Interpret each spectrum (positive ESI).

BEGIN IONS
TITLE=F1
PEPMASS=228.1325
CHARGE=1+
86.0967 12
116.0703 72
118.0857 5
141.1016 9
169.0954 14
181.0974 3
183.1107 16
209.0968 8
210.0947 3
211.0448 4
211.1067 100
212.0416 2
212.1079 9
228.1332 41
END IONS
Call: Ion C10H18N3O3+, likely [M+H]+ of C10H17N3O3; structure open. tR 1.0 min.
Fragment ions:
m/z 86.0967 C5H12N+
m/z 116.0703 C5H10NO2+
m/z 118.0857 C5H12NO2+
m/z 141.1016 C7H13N2O+ (loss of C3H5NO2)
m/z 169.0954 C8H13N2O2+ (loss of C2H5NO)
m/z 183.1107 C9H15N2O2+ (loss of CH3NO)
m/z 211.1067 C10H15N2O3+ (loss of NH3)
m/z 228.1332 precursor
Structure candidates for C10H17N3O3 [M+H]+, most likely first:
Cordycedipeptide A, CCC(C)C1NC(=O)C(CC(N)=O)NC1=O: 34%
CC(C)CC1NC(=O)C(CC(N)=O)NC1=O: 12%
other: 54%

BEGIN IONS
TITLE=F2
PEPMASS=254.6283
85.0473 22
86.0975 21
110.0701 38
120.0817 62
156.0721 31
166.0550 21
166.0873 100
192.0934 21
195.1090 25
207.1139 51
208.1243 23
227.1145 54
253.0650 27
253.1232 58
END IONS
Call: Not annotated. tR 1.0 min.

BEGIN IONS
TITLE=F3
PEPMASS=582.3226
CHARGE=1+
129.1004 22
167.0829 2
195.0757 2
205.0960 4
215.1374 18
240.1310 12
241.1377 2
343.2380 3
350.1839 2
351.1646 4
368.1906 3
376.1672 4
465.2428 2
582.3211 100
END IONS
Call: Ion C26H44N7O8+, likely [M+H]+ of C26H43N7O8; structure open. Class: Polypeptides. tR 1.1 min.
Fragment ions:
m/z 167.0829 C8H11N2O2+
m/z 195.0757 C9H11N2O3+
m/z 205.0960 C11H13N2O2+
m/z 240.1310 C6H18N5O5+
m/z 343.2380 C21H31N2O2+
m/z 582.3211 precursor
Structure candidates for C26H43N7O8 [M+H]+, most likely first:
CC(C)C(NC(=O)C1CCCN1C(=O)C(CCCCN)NC(=O)C(CCC(N)=O)NC(=O)C1CCC(=O)N1)C(=O)O (in silico): 17%
other: 83%

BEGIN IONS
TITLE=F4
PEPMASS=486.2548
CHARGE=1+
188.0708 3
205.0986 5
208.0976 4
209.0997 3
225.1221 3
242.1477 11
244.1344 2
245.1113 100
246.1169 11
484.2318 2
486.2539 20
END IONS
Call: The ion is C21H36N5O8+. tR 1.1 min.

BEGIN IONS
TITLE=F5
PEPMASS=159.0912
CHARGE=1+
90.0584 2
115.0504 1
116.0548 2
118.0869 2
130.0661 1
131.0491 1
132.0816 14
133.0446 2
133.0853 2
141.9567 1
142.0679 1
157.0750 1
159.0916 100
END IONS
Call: Ion C10H11N2+, likely [M+H]+ of C10H10N2; structure open. tR 1.1 min.
Fragment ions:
m/z 130.0661 C9H8N+ (loss of CH3N)
m/z 132.0816 C9H10N+ (loss of HCN)
m/z 159.0916 precursor
Structure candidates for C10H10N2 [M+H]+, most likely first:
1,5-Naphthalenediamine, Nc1cccc2c(N)cccc12: 39%
4-(3-aminophenyl)but-3-enenitrile, N#CCC=Cc1cccc(N)c1: 12%
5,6,7,8-tetrahydroisoquinoline-5-carbonitrile, N#CC1CCCc2cnccc21: 5%
other: 44%

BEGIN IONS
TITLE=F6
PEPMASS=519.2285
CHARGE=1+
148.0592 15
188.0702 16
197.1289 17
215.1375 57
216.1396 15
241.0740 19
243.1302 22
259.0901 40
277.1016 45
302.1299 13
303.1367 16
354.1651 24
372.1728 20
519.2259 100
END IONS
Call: Ion C21H35N4O11+, likely [M+H]+ of C21H34N4O11; structure open. Class: Polypeptides. tR 1.2 min.
Fragment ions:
m/z 148.0592 C5H10NO4+
m/z 188.0702 C11H10NO2+
m/z 197.1289 C10H17N2O2+
m/z 215.1375 C10H19N2O3+
m/z 243.1302 C6H19N4O6+
m/z 303.1367 C9H23N2O9+
m/z 354.1651 C16H24N3O6+
m/z 519.2259 precursor

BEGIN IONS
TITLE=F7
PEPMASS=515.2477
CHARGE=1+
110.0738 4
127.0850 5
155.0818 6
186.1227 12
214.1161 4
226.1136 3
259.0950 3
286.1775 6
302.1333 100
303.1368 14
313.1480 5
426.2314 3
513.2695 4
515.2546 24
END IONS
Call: Ion C21H35N6O9+, likely [M+H]+ of C21H34N6O9; structure open. tR 1.2 min.
Fragment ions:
m/z 155.0818 C7H11N2O2+
m/z 186.1227 C8H16N3O2+
Structure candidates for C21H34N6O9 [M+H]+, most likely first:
CC(C)C(NC(=O)C(N)CC(N)=O)C(=O)N1CCCC1C(=O)NCC(=O)NC(CCC(=O)O)C(=O)O (in silico): 13%
other: 87%

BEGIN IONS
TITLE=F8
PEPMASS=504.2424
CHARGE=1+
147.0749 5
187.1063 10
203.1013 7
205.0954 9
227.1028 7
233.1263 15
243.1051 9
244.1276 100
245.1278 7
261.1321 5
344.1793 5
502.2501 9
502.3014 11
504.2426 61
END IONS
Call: Ion C24H34N5O7+, likely [M+H]+ of C24H33N5O7; structure open. tR 1.2 min.
Fragment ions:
m/z 187.1063 C8H15N2O3+
m/z 203.1013 C8H15N2O4+
m/z 227.1028 C10H15N2O4+
m/z 245.1278 C14H17N2O2+
m/z 504.2426 precursor
Structure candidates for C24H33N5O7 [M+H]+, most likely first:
NC(=O)CCC(NC(=O)C1CCCN1C(=O)C(Cc1ccc(O)cc1)NC(=O)C1CCCN1)C(=O)O (in silico): 16%
NC(=O)CCC(NC(=O)C1CCCN1C(=O)C1CCCN1C(=O)C(N)Cc1ccc(O)cc1)C(=O)O (in silico): 3%
other: 81%

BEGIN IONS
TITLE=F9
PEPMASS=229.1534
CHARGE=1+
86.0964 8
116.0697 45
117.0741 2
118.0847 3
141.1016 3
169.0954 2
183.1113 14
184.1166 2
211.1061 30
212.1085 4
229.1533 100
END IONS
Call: Ion C11H21N2O3+, likely [M+H]+ of C11H20N2O3; structure open. Class: Carboxylic acids and derivatives. tR 1.3 min.
Fragment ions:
m/z 86.0964 C5H12N+
m/z 116.0697 C5H10NO2+
m/z 118.0847 C5H12NO2+
m/z 141.1016 C7H13N2O+ (loss of C4H8O2)
m/z 183.1113 C9H15N2O2+ (loss of C2H6O)
m/z 229.1533 precursor

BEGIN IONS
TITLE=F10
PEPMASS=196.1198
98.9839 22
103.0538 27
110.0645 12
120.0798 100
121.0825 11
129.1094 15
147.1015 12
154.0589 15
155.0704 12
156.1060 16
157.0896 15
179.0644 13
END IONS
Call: No confident match or formula. tR 1.5 min.

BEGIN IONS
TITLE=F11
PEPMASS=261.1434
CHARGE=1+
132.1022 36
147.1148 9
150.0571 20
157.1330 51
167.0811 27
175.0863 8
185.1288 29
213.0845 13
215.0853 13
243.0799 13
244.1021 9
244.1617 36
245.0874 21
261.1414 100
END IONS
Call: Ion C11H21N2O5+, likely [M+H]+ of C11H20N2O5; structure open. Class: Carboxylic acids and derivatives. tR 1.6 min.
Fragment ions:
m/z 132.1022 C6H14NO2+
m/z 157.1330 C8H17N2O+
m/z 167.0811 C8H11N2O2+ (loss of C3H10O3)
m/z 175.0863 C10H11N2O+ (loss of CH10O4)
m/z 185.1288 C9H17N2O2+ (loss of C2H4O3)
m/z 213.0845 C9H13N2O4+ (loss of C2H8O)
m/z 261.1414 precursor

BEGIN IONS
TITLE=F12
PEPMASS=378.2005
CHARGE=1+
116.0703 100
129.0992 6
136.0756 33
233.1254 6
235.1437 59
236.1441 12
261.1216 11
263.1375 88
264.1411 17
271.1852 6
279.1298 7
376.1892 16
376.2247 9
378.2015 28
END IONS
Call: Ion C19H28N3O5+, likely [M+H]+ of C19H27N3O5; structure open. Class: Carboxylic acids and derivatives. tR 1.9 min.
Fragment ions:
m/z 116.0703 C5H10NO2+
m/z 136.0756 C8H10NO+
m/z 235.1437 C13H19N2O2+
m/z 236.1441 C17H18N+
m/z 261.1216 C14H17N2O3+
m/z 263.1375 C14H19N2O3+
m/z 378.2015 precursor
Structure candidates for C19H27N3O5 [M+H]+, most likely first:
Val-Tyr-Pro, CC(C)C(N)C(=O)NC(Cc1ccc(O)cc1)C(=O)N1CCCC1C(=O)O: 13%
Tyr-Val-Pro, CC(C)C(NC(=O)C(N)Cc1ccc(O)cc1)C(=O)N1CCCC1C(=O)O: 4%
other: 83%

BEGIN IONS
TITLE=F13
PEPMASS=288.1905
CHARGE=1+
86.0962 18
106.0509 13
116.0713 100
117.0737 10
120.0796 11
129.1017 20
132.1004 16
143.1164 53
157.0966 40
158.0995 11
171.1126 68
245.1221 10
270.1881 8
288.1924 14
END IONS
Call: Ion C13H26N3O4+, likely [M+H]+ of C13H25N3O4; structure open. tR 2.0 min.
Fragment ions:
m/z 86.0962 C5H12N+
m/z 106.0509 C3H8NO3+
m/z 116.0713 C5H10NO2+
m/z 120.0796 C8H10N+
m/z 129.1017 C6H13N2O+
m/z 132.1004 C6H14NO2+
m/z 143.1164 C7H15N2O+
m/z 157.0966 C7H13N2O2+
m/z 171.1126 C8H15N2O2+
m/z 288.1924 precursor
Structure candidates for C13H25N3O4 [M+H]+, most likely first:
Gly-Leu-Val, CC(C)CC(NC(=O)CN)C(=O)NC(C(=O)O)C(C)C: 14%
Gly-Ile-Val, CCC(C)C(NC(=O)CN)C(=O)NC(C(=O)O)C(C)C: 4%
other: 82%

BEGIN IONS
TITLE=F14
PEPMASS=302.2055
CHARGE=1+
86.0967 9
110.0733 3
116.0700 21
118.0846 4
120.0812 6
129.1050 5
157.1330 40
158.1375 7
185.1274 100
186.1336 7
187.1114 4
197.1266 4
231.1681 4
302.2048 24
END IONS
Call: Ion C14H28N3O4+, likely [M+H]+ of C14H27N3O4; structure open. tR 2.1 min.
Fragment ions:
m/z 86.0967 C5H12N+
m/z 116.0700 C5H10NO2+
m/z 118.0846 C5H12NO2+
m/z 120.0812 C8H10N+
m/z 157.1330 C8H17N2O+
m/z 185.1274 C9H17N2O2+
m/z 187.1114 C13H15O+
m/z 302.2048 precursor
Structure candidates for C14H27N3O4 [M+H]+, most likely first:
Ala-Ile-Val, CCC(C)C(NC(=O)C(C)N)C(=O)NC(C(=O)O)C(C)C: 7%
Ala-Leu-Val, CC(C)CC(NC(=O)C(C)N)C(=O)NC(C(=O)O)C(C)C: 5%
other: 88%

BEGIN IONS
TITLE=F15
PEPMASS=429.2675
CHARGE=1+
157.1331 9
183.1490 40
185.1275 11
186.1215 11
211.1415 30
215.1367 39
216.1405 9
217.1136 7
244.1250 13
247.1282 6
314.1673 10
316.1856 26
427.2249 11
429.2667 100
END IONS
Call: The ion is C20H37N4O6+. Class: Polypeptides. tR 2.2 min.
Fragment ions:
m/z 157.1331 C8H17N2O+
m/z 183.1490 C10H19N2O+
m/z 185.1275 C9H17N2O2+
m/z 186.1215 C8H16N3O2+
m/z 215.1367 C10H19N2O3+
m/z 247.1282 C10H19N2O5+
m/z 314.1673 C14H24N3O5+
m/z 316.1856 C14H26N3O5+
m/z 429.2667 precursor

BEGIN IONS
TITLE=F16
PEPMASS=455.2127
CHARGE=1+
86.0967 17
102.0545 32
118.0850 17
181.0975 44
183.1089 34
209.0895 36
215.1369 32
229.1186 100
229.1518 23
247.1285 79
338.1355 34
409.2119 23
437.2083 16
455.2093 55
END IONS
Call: The ion is C20H31N4O8+. tR 2.4 min.
Fragment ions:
m/z 86.0967 C5H12N+
m/z 102.0545 C4H8NO2+
m/z 118.0850 C5H12NO2+
m/z 181.0975 C9H13N2O2+
m/z 183.1089 C4H15N4O4+
m/z 215.1369 C10H19N2O3+
m/z 229.1186 C10H17N2O4+
m/z 229.1518 C11H21N2O3+
m/z 247.1285 C10H19N2O5+
m/z 338.1355 C15H20N3O6+
m/z 409.2119 C19H29N4O6+ (loss of CH2O2)
m/z 455.2093 precursor

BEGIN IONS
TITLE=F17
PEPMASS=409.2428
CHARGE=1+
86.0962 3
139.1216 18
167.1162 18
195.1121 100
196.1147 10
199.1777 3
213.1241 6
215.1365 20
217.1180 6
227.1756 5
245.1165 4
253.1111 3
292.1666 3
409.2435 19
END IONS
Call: Ion C20H33N4O5+, likely [M+H]+ of C20H32N4O5; structure open. Class: Carboxylic acids and derivatives. tR 2.5 min.
Fragment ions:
m/z 139.1216 C8H15N2+
m/z 167.1162 C9H15N2O+
m/z 195.1121 C10H15N2O2+
m/z 213.1241 C10H17N2O3+
m/z 215.1365 C10H19N2O3+
m/z 217.1180 C9H17N2O4+
m/z 227.1756 C12H23N2O2+
m/z 245.1165 C15H17O3+
m/z 409.2435 precursor
Structure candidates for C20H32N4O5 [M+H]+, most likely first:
CC(C)C(NC(=O)C1CCCN1C(=O)C1CCCN1C(=O)C1CCCN1)C(=O)O (in silico): 7%
CC(C)C(NC(=O)C1CCCN1C(=O)C1CCCN1)C(=O)N1CCCC1C(=O)O (in silico): 5%
other: 88%

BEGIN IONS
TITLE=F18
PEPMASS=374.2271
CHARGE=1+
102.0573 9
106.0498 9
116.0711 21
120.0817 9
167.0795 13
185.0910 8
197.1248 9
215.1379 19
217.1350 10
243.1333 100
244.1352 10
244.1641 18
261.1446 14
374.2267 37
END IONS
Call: Ion C17H32N3O6+, likely [M+H]+ of C17H31N3O6; structure open. tR 2.6 min.
Fragment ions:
m/z 106.0498 C3H8NO3+
m/z 116.0711 C5H10NO2+
m/z 120.0817 C8H10N+
m/z 167.0795 C8H11N2O2+
m/z 185.0910 C8H13N2O3+
m/z 215.1379 C10H19N2O3+
m/z 243.1333 C11H19N2O4+
m/z 244.1641 C11H22N3O3+
m/z 261.1446 C11H21N2O5+
m/z 374.2267 precursor

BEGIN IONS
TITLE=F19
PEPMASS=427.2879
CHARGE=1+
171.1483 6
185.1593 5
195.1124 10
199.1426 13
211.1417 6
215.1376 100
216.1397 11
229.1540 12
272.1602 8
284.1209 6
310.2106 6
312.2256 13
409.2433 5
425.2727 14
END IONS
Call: Ion C21H39N4O5+, likely [M+H]+ of C21H38N4O5; structure open. tR 2.6 min.
Fragment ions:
m/z 171.1483 C9H19N2O+
m/z 195.1124 C10H15N2O2+
m/z 199.1426 C10H19N2O2+
m/z 215.1376 C10H19N2O3+
m/z 229.1540 C11H21N2O3+
m/z 272.1602 C12H22N3O4+
m/z 284.1209 C12H18N3O5+
m/z 310.2106 C16H28N3O3+
m/z 312.2256 C16H30N3O3+

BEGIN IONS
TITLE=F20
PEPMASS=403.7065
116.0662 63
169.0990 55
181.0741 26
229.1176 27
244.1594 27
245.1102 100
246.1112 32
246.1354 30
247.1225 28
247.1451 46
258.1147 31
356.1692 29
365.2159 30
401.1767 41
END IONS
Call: Not annotated. tR 3.2 min.

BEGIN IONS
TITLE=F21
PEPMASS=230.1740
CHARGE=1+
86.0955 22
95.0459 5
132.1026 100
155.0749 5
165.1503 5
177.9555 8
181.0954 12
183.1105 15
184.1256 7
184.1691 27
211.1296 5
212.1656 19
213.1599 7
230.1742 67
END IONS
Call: Ion C12H24NO3+, likely [M+H]+ of C12H23NO3; structure open. Class: Carboxylic acids and derivatives. tR 4.2 min.
Fragment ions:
m/z 86.0955 C5H12N+
m/z 132.1026 C6H14NO2+ (loss of C6H10O)
m/z 184.1691 C11H22NO+ (loss of CH2O2)
m/z 212.1656 C12H22NO2+ (loss of H2O)
m/z 230.1742 precursor

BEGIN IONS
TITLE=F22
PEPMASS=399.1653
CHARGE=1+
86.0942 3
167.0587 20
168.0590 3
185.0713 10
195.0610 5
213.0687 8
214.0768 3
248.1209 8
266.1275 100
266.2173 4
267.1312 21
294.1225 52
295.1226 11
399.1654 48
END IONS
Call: Ion C20H23N4O5+, likely [M+H]+ of C20H22N4O5; structure open. tR 4.3 min.
Fragment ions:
m/z 167.0587 C11H7N2+
m/z 185.0713 C11H9N2O+
m/z 213.0687 C17H9+
m/z 266.1275 C16H16N3O+
m/z 294.1225 C17H16N3O2+
m/z 399.1654 precursor
Structure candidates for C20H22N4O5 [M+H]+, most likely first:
CC(C)C(NC(=O)c1cc2c(cn1)[nH]c1ccccc12)C(=O)NC(CO)C(=O)O (in silico): 22%
other: 78%

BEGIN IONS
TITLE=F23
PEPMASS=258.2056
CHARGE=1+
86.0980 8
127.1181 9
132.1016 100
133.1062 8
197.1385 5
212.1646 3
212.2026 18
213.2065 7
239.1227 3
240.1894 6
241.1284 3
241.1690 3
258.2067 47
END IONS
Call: Ion C14H28NO3+, likely [M+H]+ of C14H27NO3; structure open. Class: Carboxylic acids and derivatives. tR 5.0 min.
Fragment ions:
m/z 86.0980 C5H12N+
m/z 132.1016 C6H14NO2+
m/z 212.2026 C13H26NO+ (loss of CH2O2)
m/z 258.2067 precursor
Structure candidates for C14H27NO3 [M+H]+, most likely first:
Leu-C8:0, CCCCCCCC(=O)NC(CC(C)C)C(=O)O: 14%
3-methyl-2-(octanoylamino)pentanoic acid, CCCCCCCC(=O)NC(C(=O)O)C(C)CC (in silico): 6%
other: 80%

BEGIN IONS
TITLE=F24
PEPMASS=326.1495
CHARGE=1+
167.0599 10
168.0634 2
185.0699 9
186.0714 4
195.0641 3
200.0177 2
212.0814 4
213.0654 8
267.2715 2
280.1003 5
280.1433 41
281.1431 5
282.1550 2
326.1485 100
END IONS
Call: Ion C18H20N3O3+, likely [M+H]+ of C18H19N3O3; structure open. tR 5.3 min.
Fragment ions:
m/z 167.0599 C11H7N2+
m/z 185.0699 C11H9N2O+
m/z 212.0814 C12H10N3O+
m/z 213.0654 C12H9N2O2+
m/z 280.1433 C17H18N3O+ (loss of CH2O2)
m/z 326.1485 precursor
Structure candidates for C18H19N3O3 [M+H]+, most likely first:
CCC(C)C(NC(=O)c1cc2c(cn1)[nH]c1ccccc12)C(=O)O: 12%
CCC(C)C(NC(=O)c1nccc2c1[nH]c1ccccc12)C(=O)O (in silico): 9%
CC(C)CC(NC(=O)c1cc2c(cn1)[nH]c1ccccc12)C(=O)O: 5%
other: 74%

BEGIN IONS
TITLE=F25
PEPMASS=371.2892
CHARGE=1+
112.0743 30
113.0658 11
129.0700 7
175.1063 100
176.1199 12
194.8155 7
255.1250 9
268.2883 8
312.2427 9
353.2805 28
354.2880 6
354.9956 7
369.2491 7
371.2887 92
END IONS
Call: Ion C20H39N2O4+, likely [M+H]+ of C20H38N2O4; structure open. Class: Carboxylic acids and derivatives. tR 5.4 min.
Fragment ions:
m/z 112.0743 C6H10NO+
m/z 129.0700 C10H9+
m/z 175.1063 C7H15N2O3+
m/z 353.2805 C20H37N2O3+ (loss of H2O)
m/z 371.2887 precursor
Structure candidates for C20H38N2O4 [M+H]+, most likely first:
CCCCCCCCCCCCC(=O)NC(CCCNC(C)=O)C(=O)O (in silico): 15%
CCCCCCCCCCCCC(=O)NCCCC(NC(C)=O)C(=O)O (in silico): 7%
other: 78%

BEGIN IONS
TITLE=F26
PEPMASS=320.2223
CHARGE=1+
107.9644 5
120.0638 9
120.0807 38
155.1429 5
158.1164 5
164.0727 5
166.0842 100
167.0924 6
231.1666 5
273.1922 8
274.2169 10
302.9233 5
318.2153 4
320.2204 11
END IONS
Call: Level 3: C19H29NO3 | [M+H]+ | Phe-C10:0 or isomer | c1cccc(CC(NC(=O)CCCCCCCCC)C(=O)O)c1. tR 5.7 min.
Fragment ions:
m/z 120.0807 C8H10N+
m/z 155.1429 C10H19O+
m/z 166.0842 C9H12NO2+
m/z 274.2169 C18H28NO+ (loss of CH2O2)

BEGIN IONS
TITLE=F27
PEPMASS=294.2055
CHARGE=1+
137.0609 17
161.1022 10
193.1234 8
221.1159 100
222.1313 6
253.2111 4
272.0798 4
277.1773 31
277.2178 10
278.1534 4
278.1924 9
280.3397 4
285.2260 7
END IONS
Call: The ion is C17H28NO3+. tR 5.7 min.
Fragment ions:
m/z 137.0609 C8H9O2+
m/z 193.1234 C12H17O2+
m/z 221.1159 C13H17O3+ (loss of C4H11N)
m/z 277.1773 C17H25O3+ (loss of NH3)

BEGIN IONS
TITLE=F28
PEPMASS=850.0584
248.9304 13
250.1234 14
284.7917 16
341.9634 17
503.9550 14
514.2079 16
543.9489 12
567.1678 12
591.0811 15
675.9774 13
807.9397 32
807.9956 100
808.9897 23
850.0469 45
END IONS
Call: Unknown. tR 7.2 min.

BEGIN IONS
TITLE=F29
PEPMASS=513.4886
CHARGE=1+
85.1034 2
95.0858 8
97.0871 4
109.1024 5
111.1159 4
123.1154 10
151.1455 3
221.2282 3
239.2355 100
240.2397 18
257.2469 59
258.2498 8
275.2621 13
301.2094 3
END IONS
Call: The ion is C32H65O4+. Class: Fatty Acyls. tR 7.6 min.
Fragment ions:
m/z 95.0858 C7H11+
m/z 109.1024 C8H13+
m/z 123.1154 C9H15+
m/z 239.2355 C16H31O+
m/z 257.2469 C16H33O2+

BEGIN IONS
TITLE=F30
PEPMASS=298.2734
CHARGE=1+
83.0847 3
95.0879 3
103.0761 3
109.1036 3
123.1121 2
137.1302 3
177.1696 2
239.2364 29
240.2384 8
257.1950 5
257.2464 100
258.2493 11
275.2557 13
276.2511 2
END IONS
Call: The ion is C18H36NO2+. tR 7.7 min.
Fragment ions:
m/z 239.2364 C16H31O+ (loss of C2H5NO)
m/z 257.2464 C16H33O2+ (loss of C2H3N)

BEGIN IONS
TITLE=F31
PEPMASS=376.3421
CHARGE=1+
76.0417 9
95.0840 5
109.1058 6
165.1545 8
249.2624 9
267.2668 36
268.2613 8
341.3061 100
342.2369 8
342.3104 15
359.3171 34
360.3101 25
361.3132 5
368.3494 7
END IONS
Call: The ion is C21H46NO4+. Class: Glycerolipids. tR 7.9 min.
Fragment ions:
m/z 95.0840 C7H11+
m/z 267.2668 C18H35O+
m/z 341.3061 C21H41O3+ (loss of H2O + NH3)
m/z 359.3171 C21H43O4+ (loss of NH3)
m/z 360.3101 C20H42NO4+ (loss of CH4)

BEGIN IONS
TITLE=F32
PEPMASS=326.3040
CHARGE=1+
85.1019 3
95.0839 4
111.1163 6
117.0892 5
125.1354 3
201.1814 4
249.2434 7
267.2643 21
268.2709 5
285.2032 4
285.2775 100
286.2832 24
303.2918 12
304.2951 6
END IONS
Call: The ion is C20H40NO2+. tR 8.2 min.
Fragment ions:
m/z 111.1163 C8H15+
m/z 117.0892 C6H13O2+
m/z 285.2775 C18H37O2+ (loss of C2H3N)

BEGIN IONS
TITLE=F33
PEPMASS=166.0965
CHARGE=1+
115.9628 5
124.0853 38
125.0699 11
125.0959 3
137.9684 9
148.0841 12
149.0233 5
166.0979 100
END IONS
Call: Ion C8H12N3O+, likely [M+H]+ of C8H11N3O; structure open. Class: Organonitrogen compounds. tR 9.9 min.
Fragment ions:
m/z 124.0853 C6H10N3+ (loss of C2H2O)
m/z 125.0699 C6H9N2O+ (loss of C2H3N)
m/z 166.0979 precursor
Structure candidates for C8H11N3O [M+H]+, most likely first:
N-(4,6-dimethylpyrimidin-2-yl)acetamide, CC(=O)Nc1nc(C)cc(C)n1: 5%
N-(2,5-dimethylpyrimidin-4-yl)acetamide, CC(=O)Nc1nc(C)ncc1C (in silico): 5%
other: 90%

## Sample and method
Organism: Staphylococcus epidermidis
Mass spectrometer: maXis
Preparation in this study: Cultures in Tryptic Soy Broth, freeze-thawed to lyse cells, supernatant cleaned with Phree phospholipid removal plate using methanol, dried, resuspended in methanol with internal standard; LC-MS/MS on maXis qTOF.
Sample: extract: methanol; setting: healthy human skin isolate; material: bacterial culture supernatant extract; medium: Tryptic Soy Broth
Dataset: Staphylococcus healthy skin isolates
MassIVE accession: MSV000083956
